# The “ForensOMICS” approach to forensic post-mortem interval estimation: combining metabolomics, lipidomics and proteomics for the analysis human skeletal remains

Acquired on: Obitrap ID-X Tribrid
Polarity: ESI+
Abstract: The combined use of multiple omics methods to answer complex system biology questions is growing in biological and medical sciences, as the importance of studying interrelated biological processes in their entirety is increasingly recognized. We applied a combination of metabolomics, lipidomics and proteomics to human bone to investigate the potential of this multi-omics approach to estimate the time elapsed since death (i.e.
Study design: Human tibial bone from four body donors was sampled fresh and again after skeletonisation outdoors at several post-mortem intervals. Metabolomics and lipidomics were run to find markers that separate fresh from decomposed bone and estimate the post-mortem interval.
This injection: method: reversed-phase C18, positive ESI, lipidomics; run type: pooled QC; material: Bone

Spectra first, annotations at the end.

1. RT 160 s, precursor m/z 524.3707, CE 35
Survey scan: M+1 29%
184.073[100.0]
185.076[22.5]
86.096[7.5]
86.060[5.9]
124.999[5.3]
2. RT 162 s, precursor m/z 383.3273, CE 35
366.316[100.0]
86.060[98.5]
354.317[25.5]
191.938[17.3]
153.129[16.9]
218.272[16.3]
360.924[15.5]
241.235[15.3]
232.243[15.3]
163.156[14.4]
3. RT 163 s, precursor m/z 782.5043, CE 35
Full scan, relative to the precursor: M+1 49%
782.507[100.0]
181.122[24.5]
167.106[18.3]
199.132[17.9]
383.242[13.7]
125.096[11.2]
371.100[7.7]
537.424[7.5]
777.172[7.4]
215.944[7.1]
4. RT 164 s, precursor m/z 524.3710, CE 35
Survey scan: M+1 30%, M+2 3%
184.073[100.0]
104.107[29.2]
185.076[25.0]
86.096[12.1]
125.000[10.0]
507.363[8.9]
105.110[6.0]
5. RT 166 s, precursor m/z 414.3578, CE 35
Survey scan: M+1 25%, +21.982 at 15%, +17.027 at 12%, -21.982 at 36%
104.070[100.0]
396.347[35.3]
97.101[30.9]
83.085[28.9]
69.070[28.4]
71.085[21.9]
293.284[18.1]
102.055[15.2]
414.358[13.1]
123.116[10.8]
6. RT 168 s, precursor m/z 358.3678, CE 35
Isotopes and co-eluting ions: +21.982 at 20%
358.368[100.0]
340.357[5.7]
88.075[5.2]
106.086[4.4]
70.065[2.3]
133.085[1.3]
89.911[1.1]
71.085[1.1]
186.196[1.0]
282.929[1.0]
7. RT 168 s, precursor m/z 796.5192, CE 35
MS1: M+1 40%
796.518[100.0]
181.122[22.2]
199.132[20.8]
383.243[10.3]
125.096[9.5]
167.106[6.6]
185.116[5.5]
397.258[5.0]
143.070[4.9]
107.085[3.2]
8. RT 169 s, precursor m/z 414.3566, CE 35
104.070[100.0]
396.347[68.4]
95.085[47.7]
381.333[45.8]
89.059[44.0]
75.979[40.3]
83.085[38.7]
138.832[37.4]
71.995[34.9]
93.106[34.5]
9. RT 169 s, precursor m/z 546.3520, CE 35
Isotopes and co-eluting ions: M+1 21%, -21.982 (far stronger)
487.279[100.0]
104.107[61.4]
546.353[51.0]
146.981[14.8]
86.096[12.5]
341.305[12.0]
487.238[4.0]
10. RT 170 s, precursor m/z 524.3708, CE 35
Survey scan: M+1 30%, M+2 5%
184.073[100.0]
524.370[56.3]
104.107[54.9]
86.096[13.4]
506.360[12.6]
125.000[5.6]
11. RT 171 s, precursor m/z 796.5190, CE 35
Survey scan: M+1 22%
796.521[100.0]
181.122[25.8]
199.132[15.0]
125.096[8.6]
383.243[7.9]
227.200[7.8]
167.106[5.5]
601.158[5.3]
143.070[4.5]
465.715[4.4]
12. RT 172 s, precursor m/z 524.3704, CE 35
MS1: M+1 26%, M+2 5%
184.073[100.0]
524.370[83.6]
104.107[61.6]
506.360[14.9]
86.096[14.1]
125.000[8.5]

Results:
1 (524.3707): The ion is C26H55NO7P+. Class: Glycerophospholipids. Estimated probability 1.00.
Fragment ions: 86.060 = C4H8NO+; 86.096 = C5H12N+; 124.999 = C2H6O4P+; 184.073 = C5H15NO4P+
2 (383.3273): No confident match or formula.
3 (782.5043): The ion is C42H72NO12+.
Fragment ions: 125.096 = C8H13O+; 167.106 = C10H15O2+; 181.122 = C11H17O2+; 199.132 = C11H19O3+; 371.100 = C19H17NO7+•; 383.242 = C21H35O6+; 782.507 = C42H72NO12+ (precursor)
4 (524.3710): Level 3: LPC 18:0 | C26H54NO7P | [M+H]+.
Fragment ions: 86.096 = C5H12N+; 104.107 = C5H14NO+; 125.000 = C2H6O4P+; 184.073 = C5H15NO4P+
5 (414.3578): The ion is C24H48NO4+. Class: Carboxylic acids and derivatives. Estimated probability 1.00.
Fragment ions: 69.070 = C5H9+; 71.085 = C5H11+; 83.085 = C6H11+; 97.101 = C7H13+; 102.055 = C4H8NO2+; 104.070 = C4H10NO2+; 123.116 = C9H15+; 293.284 = C20H37O+; 396.347 = C24H46NO3+ loss of H2O; 414.358 = C24H48NO4+ (precursor)
6 (358.3678): The ion is C22H48NO2+.
Fragment ions: 71.085 = C5H11+; 340.357 = C22H46NO+ loss of H2O; 358.368 = C22H48NO2+ (precursor)
7 (796.5192): Level 3: C43H70O12 | [M+NH4]+ | Trinactin or isomer | CCC1CC2CCC(O2)C(C)C(=O)OC(C)CC2CCC(O2)C(C)C(=O)OC(CC)CC2CCC(O2)C(C)C(=O)OC(CC)CC2CCC(O2)C(C)C(=O)O1. Class: Phenylpropanoids and polyketides / Macrolides and analogues.
Fragment ions: 107.085 = C8H11+; 125.096 = C8H13O+; 143.070 = C7H11O3+; 167.106 = C10H15O2+; 181.122 = C11H17O2+; 185.116 = C10H17O3+; 199.132 = C11H19O3+; 383.243 = C21H35O6+; 397.258 = C22H37O6+; 796.518 = C43H74NO12+ (precursor)
8 (414.3566): The ion is C24H48NO4+. Class: Carboxylic acids and derivatives.
Fragment ions: 83.085 = C6H11+; 95.085 = C7H11+; 104.070 = C4H10NO2+; 396.347 = C24H46NO3+ loss of H2O
9 (546.3520): LPC 18:0, C26H54NO7P, [M+Na]+ (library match). The spectrum gives chain length, not branching or attachment site. (lysophosphatidylcholine).
Fragment ions: 86.096 = C5H12N+; 104.107 = C5H14NO+; 146.981 = C2H5NaO4P+; 341.305 = C21H41O3+; 487.279 = C23H45NaO7P+ loss of C3H9N; 546.353 = C26H54NNaO7P+ (precursor)
10 (524.3708): Lipid: LPC 18:0 (C26H54NO7P, [M+H]+). The spectrum gives chain length, not branching or attachment site.
Fragment ions: 86.096 = C5H12N+; 104.107 = C5H14NO+; 125.000 = C2H6O4P+; 184.073 = C5H15NO4P+; 506.360 = C26H53NO6P+ loss of H2O; 524.370 = C26H55NO7P+ (precursor)
11 (796.5190): The ion is C43H74NO12+. Estimated probability 0.99.
Fragment ions: 125.096 = C8H13O+; 143.070 = C7H11O3+; 167.106 = C10H15O2+; 181.122 = C11H17O2+; 199.132 = C11H19O3+; 227.200 = C14H27O2+; 383.243 = C24H33NO3+•; 796.521 = C43H74NO12+ (precursor)
12 (524.3704): Level 3: LPC 18:0 | C26H54NO7P | [M+H]+. The spectrum gives chain length, not branching or attachment site.
Fragment ions: 86.096 = C5H12N+; 104.107 = C5H14NO+; 125.000 = C2H6O4P+; 184.073 = C5H15NO4P+; 506.360 = C26H53NO6P+ loss of H2O; 524.370 = C26H55NO7P+ (precursor)
